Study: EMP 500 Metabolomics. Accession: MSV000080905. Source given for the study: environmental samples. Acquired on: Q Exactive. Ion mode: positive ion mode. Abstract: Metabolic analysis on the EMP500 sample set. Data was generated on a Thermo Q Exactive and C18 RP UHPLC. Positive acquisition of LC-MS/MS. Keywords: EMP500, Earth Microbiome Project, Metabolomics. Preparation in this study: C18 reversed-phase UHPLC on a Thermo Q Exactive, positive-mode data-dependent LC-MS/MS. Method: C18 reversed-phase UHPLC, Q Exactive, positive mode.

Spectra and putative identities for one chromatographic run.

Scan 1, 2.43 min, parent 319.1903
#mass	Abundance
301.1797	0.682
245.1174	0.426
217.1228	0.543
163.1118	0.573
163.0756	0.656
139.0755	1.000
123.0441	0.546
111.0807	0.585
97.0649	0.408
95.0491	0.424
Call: The ion is C19H27O4+. Estimated probability 1.00.
Assigned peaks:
301.1797 = C19H25O3+ (loss of H2O)
245.1174 = C15H17O3+ (loss of C4H10O)
217.1228 = C14H17O2+
163.1118 = C11H15O+
163.0756 = C10H11O2+
139.0755 = C8H11O2+
123.0441 = C7H7O2+
111.0807 = C7H11O+
97.0649 = C6H9O+
95.0491 = C6H7O+

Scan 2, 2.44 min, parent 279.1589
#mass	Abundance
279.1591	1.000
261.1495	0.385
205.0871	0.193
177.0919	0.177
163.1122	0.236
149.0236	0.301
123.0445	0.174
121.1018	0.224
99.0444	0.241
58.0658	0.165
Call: Ion C16H23O4+, likely [M+H]+ of C16H22O4; structure open. Estimated probability 0.91.
Assigned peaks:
279.1591 = precursor
261.1495 = C16H21O3+ (loss of H2O)
205.0871 = C12H13O3+ (loss of C4H10O)
177.0919 = C11H13O2+
163.1122 = C11H15O+
149.0236 = C8H5O3+
123.0445 = C7H7O2+
121.1018 = C9H13+
99.0444 = C5H7O2+

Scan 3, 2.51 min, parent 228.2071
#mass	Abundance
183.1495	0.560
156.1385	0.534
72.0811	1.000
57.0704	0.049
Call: The ion is C12H26N3O+. Estimated probability 0.92.
Assigned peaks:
183.1495 = C10H19N2O+ (loss of C2H7N)
156.1385 = C9H18NO+ (loss of C3H8N2)
72.0811 = C4H10N+
57.0704 = C4H9+

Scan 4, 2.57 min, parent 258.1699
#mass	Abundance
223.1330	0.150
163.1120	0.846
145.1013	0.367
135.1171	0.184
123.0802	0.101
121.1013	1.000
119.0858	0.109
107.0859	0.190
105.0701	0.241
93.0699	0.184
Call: Ion C13H24NO4+, likely [M+NH4]+ of C13H20O4; structure open. Estimated probability 0.99.
Assigned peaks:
223.1330 = C13H19O3+ (loss of H2O + NH3)
163.1120 = C11H15O+ (loss of C2H9NO3)
145.1013 = C11H13+
135.1171 = C10H15+
123.0802 = C8H11O+
121.1013 = C9H13+
119.0858 = C9H11+
107.0859 = C8H11+
105.0701 = C8H9+
93.0699 = C7H9+

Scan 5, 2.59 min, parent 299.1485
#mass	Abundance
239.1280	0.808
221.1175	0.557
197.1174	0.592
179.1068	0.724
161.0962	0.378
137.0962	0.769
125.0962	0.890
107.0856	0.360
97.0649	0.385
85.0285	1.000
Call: Ion C15H23O6+, likely [M+H]+ of C15H22O6; structure open. Estimated probability 0.92.
Assigned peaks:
239.1280 = C13H19O4+ (loss of C2H4O2)
221.1175 = C13H17O3+ (loss of C2H6O3)
197.1174 = C11H17O3+
179.1068 = C11H15O2+
161.0962 = C11H13O+
137.0962 = C9H13O+
125.0962 = C8H13O+
107.0856 = C8H11+
97.0649 = C6H9O+
85.0285 = C4H5O2+

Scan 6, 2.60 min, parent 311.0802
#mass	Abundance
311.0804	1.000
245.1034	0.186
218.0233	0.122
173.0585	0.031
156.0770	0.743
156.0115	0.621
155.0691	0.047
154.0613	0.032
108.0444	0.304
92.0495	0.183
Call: [M+H]+ of Sulfadimethoxine (C12H14N4O4S); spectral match. COc1cc(NS(=O)(=O)c2ccc(N)cc2)nc(OC)n1 The spectrum does not separate it from Sulfadoxine (COc1ncnc(NS(=O)(=O)c2ccc(N)cc2)c1OC).
Assigned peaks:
311.0804 = precursor
245.1034 = C12H13N4O2+ (loss of H2O2S)
218.0233 = C6H8N3O4S+ (loss of C6H7N)
156.0770 = C6H10N3O2+
156.0115 = C6H6NO2S+
154.0613 = C6H8N3O2+
108.0444 = C6H6NO+
92.0495 = C6H6N+

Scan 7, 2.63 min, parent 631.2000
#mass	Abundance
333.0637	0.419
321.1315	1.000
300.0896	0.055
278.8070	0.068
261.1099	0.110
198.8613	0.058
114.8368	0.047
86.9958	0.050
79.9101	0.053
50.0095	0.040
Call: No annotation.

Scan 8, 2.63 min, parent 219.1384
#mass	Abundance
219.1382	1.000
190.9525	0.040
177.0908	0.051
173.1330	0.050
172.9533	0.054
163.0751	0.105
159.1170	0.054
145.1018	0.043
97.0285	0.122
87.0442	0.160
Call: The ion is C14H19O2+. Estimated probability 0.97.
Chance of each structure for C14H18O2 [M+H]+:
C=C1CC2(CC(C(=C)C)CC=C2C)OC1=O 0.09
C=C(C)C1CC=C(C2CC=CC(=O)O2)CC1 0.03
not listed 0.88
Assigned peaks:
219.1382 = precursor
177.0908 = C11H13O2+ (loss of C3H6)
173.1330 = C13H17+ (loss of CH2O2)
163.0751 = C10H11O2+ (loss of C4H8)
159.1170 = C12H15+ (loss of C2H4O2)
145.1018 = C11H13+ (loss of C3H6O2)
97.0285 = C5H5O2+
87.0442 = C4H7O2+
